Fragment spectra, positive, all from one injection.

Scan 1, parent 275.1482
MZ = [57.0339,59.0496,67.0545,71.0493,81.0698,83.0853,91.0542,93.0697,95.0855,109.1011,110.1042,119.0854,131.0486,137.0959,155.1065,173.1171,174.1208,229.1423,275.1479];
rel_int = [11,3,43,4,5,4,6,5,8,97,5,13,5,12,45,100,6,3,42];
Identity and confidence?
Ion formula probably C13H23O6+. Estimated probability 0.88. Retention 2.9 min.
Peaks: 57.0339 = C3H5O+ | 67.0545 = C5H7+ | 71.0493 = C4H7O+ | 81.0698 = C6H9+ | 91.0542 = C7H7+ | 93.0697 = C7H9+ | 95.0855 = C7H11+ | 109.1011 = C8H13+ | 119.0854 = C9H11+ | 131.0486 = C9H7O+ | 137.0959 = C9H13O+ | 155.1065 = C9H15O2+ | 173.1171 = C9H17O3+ | 275.1479 = C13H23O6+ precursor

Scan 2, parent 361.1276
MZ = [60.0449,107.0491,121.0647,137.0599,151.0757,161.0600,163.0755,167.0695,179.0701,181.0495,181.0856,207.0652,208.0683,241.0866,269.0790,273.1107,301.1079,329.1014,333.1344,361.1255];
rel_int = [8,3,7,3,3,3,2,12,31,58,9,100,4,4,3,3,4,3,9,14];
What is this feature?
Ion formula C19H21O7+; adduct and structure open. Estimated probability 1.00. Retention 3.0 min.
Peaks: 121.0647 = C8H9O+ | 167.0695 = C9H11O3+ | 179.0701 = C10H11O3+ | 181.0495 = C9H9O4+ | 181.0856 = C10H13O3+ | 207.0652 = C11H11O4+ | 361.1255 = C19H21O7+ precursor

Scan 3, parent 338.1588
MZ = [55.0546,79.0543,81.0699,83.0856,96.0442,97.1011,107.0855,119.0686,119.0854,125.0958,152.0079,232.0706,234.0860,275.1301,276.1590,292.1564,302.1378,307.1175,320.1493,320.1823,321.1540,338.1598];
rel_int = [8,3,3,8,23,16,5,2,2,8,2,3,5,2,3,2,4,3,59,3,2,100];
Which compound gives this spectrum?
Ion formula C17H24NO6+; adduct and structure open. Estimated probability 1.00. Retention 2.9 min.
Peaks: 55.0546 = C4H7+ | 79.0543 = C6H7+ | 81.0699 = C6H9+ | 83.0856 = C6H11+ | 96.0442 = C5H6NO+ | 97.1011 = C7H13+ | 107.0855 = C8H11+ | 125.0958 = C8H13O+ | 276.1590 = C16H22NO3+ (loss of CH2O3) | 302.1378 = C17H20NO4+ (loss of 2 H2O) | 307.1175 = C16H19O6+ (loss of CH5N) | 320.1493 = C17H22NO5+ (loss of H2O) | 338.1598 = C17H24NO6+ precursor

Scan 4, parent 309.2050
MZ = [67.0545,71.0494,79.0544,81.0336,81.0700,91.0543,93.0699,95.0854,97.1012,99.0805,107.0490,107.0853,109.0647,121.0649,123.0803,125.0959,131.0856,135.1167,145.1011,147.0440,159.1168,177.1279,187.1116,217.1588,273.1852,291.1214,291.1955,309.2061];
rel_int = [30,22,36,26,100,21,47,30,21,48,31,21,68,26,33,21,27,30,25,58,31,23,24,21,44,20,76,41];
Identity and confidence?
Ion formula C18H29O4+; adduct and structure open. Estimated probability 1.00. Retention 3.1 min.
Peaks: 67.0545 = C5H7+ | 71.0494 = C4H7O+ | 79.0544 = C6H7+ | 81.0336 = C5H5O+ | 81.0700 = C6H9+ | 91.0543 = C7H7+ | 93.0699 = C7H9+ | 95.0854 = C7H11+ | 97.1012 = C7H13+ | 99.0805 = C6H11O+ | 107.0490 = C7H7O+ | 107.0853 = C8H11+ | 109.0647 = C7H9O+ | 121.0649 = C8H9O+ | 123.0803 = C8H11O+ | 125.0959 = C8H13O+ | 131.0856 = C10H11+ | 135.1167 = C10H15+ | 145.1011 = C11H13+ | 147.0440 = C9H7O2+ | 159.1168 = C12H15+ | 177.1279 = C12H17O+ | 217.1588 = C15H21O+ (loss of C3H8O3) | 273.1852 = C18H25O2+ (loss of 2 H2O) | 291.1955 = C18H27O3+ (loss of H2O) | 309.2061 = C18H29O4+ precursor

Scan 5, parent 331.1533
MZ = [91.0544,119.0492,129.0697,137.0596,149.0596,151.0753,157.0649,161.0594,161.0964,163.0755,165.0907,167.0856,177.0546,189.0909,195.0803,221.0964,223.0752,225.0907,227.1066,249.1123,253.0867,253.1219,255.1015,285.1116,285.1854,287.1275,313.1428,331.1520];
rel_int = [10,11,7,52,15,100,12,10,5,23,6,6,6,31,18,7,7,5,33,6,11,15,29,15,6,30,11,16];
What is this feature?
Ion formula C19H23O5+; adduct and structure open. Estimated probability 1.00. Retention 3.0 min.
Peaks: 91.0544 = C7H7+ | 119.0492 = C8H7O+ | 129.0697 = C10H9+ | 137.0596 = C8H9O2+ | 149.0596 = C9H9O2+ | 151.0753 = C9H11O2+ | 157.0649 = C11H9O+ | 161.0594 = C10H9O2+ | 161.0964 = C11H13O+ | 163.0755 = C10H11O2+ | 165.0907 = C10H13O2+ | 167.0856 = C13H11+ | 177.0546 = C10H9O3+ | 189.0909 = C12H13O2+ | 195.0803 = C14H11O+ | 221.0964 = C16H13O+ | 225.0907 = C15H13O2+ | 227.1066 = C15H15O2+ | 249.1123 = C14H17O4+ (loss of C5H6O) | 253.0867 = C16H13O3+ (loss of C3H10O2) | 253.1219 = C17H17O2+ (loss of C2H6O3) | 255.1015 = C16H15O3+ (loss of C3H8O2) | 285.1116 = C17H17O4+ (loss of C2H6O) | 287.1275 = C17H19O4+ (loss of C2H4O) | 313.1428 = C19H21O4+ (loss of H2O) | 331.1520 = C19H23O5+ precursor

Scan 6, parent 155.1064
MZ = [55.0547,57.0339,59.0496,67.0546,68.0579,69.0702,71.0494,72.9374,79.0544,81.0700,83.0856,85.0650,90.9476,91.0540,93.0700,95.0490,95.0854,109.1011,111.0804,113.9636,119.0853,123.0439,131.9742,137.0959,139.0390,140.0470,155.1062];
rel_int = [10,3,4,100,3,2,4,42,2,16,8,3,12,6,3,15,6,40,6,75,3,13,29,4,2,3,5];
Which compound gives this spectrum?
Likely formula C9H14O2 ([M+H]+, ion C9H15O2+). Estimated probability 0.90. Retention 3.0 min.
Peaks: 55.0547 = C4H7+ | 59.0496 = C3H7O+ (loss of C6H8O) | 67.0546 = C5H7+ (loss of C4H8O2) | 71.0494 = C4H7O+ (loss of C5H8O) | 81.0700 = C6H9+ (loss of C3H6O2) | 83.0856 = C6H11+ (loss of C3H4O2) | 91.0540 = C7H7+ (loss of C2H8O2) | 95.0490 = C6H7O+ (loss of C3H8O) | 95.0854 = C7H11+ (loss of C2H4O2) | 109.1011 = C8H13+ (loss of CH2O2) | 111.0804 = C7H11O+ (loss of C2H4O) | 155.1062 = C9H15O2+ precursor

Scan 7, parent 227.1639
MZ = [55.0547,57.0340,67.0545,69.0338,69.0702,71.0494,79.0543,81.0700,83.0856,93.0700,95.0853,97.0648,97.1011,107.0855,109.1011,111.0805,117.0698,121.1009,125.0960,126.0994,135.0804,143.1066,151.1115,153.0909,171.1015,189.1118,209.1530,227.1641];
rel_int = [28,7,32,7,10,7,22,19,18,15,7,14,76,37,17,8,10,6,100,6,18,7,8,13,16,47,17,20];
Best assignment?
Ion formula C13H23O3+; adduct and structure open. Estimated probability 1.00. Retention 3.0 min.
Peaks: 55.0547 = C4H7+ | 57.0340 = C3H5O+ | 67.0545 = C5H7+ | 69.0338 = C4H5O+ | 69.0702 = C5H9+ | 71.0494 = C4H7O+ | 79.0543 = C6H7+ | 81.0700 = C6H9+ | 83.0856 = C6H11+ | 93.0700 = C7H9+ | 95.0853 = C7H11+ | 97.0648 = C6H9O+ | 97.1011 = C7H13+ | 107.0855 = C8H11+ | 109.1011 = C8H13+ | 111.0805 = C7H11O+ | 117.0698 = C9H9+ | 121.1009 = C9H13+ | 125.0960 = C8H13O+ | 143.1066 = C8H15O2+ (loss of C5H8O) | 151.1115 = C10H15O+ (loss of C3H8O2) | 153.0909 = C9H13O2+ (loss of C4H10O) | 171.1015 = C9H15O3+ (loss of C4H8) | 209.1530 = C13H21O2+ (loss of H2O) | 227.1641 = C13H23O3+ precursor

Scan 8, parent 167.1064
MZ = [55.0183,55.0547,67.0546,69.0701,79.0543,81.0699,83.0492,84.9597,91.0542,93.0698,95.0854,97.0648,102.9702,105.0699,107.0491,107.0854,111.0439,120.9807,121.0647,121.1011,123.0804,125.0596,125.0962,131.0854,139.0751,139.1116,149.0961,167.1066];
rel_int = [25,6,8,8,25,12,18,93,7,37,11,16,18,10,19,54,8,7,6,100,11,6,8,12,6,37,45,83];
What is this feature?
Ion formula C10H15O2+; adduct and structure open. Estimated probability 1.00. Retention 3.1 min.
Peaks: 55.0183 = C3H3O+ | 55.0547 = C4H7+ | 67.0546 = C5H7+ | 69.0701 = C5H9+ (loss of C5H6O2) | 79.0543 = C6H7+ (loss of C4H8O2) | 81.0699 = C6H9+ (loss of C4H6O2) | 83.0492 = C5H7O+ (loss of C5H8O) | 91.0542 = C7H7+ (loss of C3H8O2) | 93.0698 = C7H9+ (loss of C3H6O2) | 95.0854 = C7H11+ (loss of C3H4O2) | 97.0648 = C6H9O+ (loss of C4H6O) | 105.0699 = C8H9+ (loss of C2H6O2) | 107.0491 = C7H7O+ (loss of C3H8O) | 107.0854 = C8H11+ (loss of C2H4O2) | 111.0439 = C6H7O2+ (loss of C4H8) | 121.0647 = C8H9O+ (loss of C2H6O) | 121.1011 = C9H13+ (loss of CH2O2) | 123.0804 = C8H11O+ (loss of C2H4O) | 125.0596 = C7H9O2+ (loss of C3H6) | 125.0962 = C8H13O+ (loss of C2H2O) | 131.0854 = C10H11+ (loss of 2 H2O) | 139.0751 = C8H11O2+ (loss of C2H4) | 139.1116 = C9H15O+ (loss of CO) | 149.0961 = C10H13O+ (loss of H2O) | 167.1066 = C10H15O2+ precursor

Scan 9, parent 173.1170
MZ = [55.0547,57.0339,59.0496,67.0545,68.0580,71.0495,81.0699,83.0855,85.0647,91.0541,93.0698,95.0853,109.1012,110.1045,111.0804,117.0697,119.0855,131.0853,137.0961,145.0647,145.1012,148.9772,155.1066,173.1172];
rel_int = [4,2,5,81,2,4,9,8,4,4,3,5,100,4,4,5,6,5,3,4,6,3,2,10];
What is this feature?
Ion formula C9H17O3+; adduct and structure open. Estimated probability 1.00. Retention 3.0 min.
Peaks: 55.0547 = C4H7+ | 59.0496 = C3H7O+ | 67.0545 = C5H7+ | 81.0699 = C6H9+ (loss of C3H8O3) | 83.0855 = C6H11+ (loss of C3H6O3) | 95.0853 = C7H11+ (loss of C2H6O3) | 109.1012 = C8H13+ (loss of CH2O2 + H2O) | 111.0804 = C7H11O+ (loss of C2H6O2) | 119.0855 = C9H11+ (loss of 3 H2O) | 173.1172 = C9H17O3+ precursor

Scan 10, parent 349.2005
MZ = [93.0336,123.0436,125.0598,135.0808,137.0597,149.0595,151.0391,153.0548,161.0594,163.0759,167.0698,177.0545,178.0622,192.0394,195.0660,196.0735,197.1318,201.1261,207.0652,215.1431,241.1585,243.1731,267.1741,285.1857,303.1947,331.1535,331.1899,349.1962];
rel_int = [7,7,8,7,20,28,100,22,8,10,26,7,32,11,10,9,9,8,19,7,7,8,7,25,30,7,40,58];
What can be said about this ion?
Unknown. Retention 3.0 min.

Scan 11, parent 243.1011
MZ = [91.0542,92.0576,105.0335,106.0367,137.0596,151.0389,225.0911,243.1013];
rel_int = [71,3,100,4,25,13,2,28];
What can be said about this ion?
Ion formula C15H15O3+; adduct and structure open. Estimated probability 1.00. Retention 3.1 min.
Peaks: 91.0542 = C7H7+ | 105.0335 = C7H5O+ | 137.0596 = C8H9O2+ | 151.0389 = C8H7O3+ (loss of C7H8) | 243.1013 = C15H15O3+ precursor

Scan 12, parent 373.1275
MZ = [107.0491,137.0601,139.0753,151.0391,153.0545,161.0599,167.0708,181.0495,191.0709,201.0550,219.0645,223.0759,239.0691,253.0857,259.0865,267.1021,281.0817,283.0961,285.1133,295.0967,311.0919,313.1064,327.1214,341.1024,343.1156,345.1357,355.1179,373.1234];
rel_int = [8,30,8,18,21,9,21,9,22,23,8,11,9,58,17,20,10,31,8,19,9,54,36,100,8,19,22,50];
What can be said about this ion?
Ion formula C20H21O7+; adduct and structure open. Estimated probability 0.99. Retention 3.0 min.
Peaks: 107.0491 = C7H7O+ | 137.0601 = C8H9O2+ | 139.0753 = C8H11O2+ | 151.0391 = C8H7O3+ | 153.0545 = C8H9O3+ | 161.0599 = C10H9O2+ | 167.0708 = C9H11O3+ | 181.0495 = C9H9O4+ | 191.0709 = C11H11O3+ | 201.0550 = C12H9O3+ | 219.0645 = C12H11O4+ | 223.0759 = C15H11O2+ | 253.0857 = C16H13O3+ | 267.1021 = C17H15O3+ | 281.0817 = C17H13O4+ (loss of C3H8O3) | 283.0961 = C17H15O4+ (loss of C3H6O3) | 295.0967 = C18H15O4+ (loss of C2H6O3) | 311.0919 = C18H15O5+ (loss of C2H6O2) | 313.1064 = C18H17O5+ (loss of C2H4O2) | 341.1024 = C19H17O6+ (loss of CH4O) | 355.1179 = C20H19O6+ (loss of H2O)

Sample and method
Mass spectrometer: Q Exactive
Preparation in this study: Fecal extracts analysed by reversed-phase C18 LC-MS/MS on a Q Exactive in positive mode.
This injection: run type: medium control
Dataset: ONR Primary - Rat - fecal
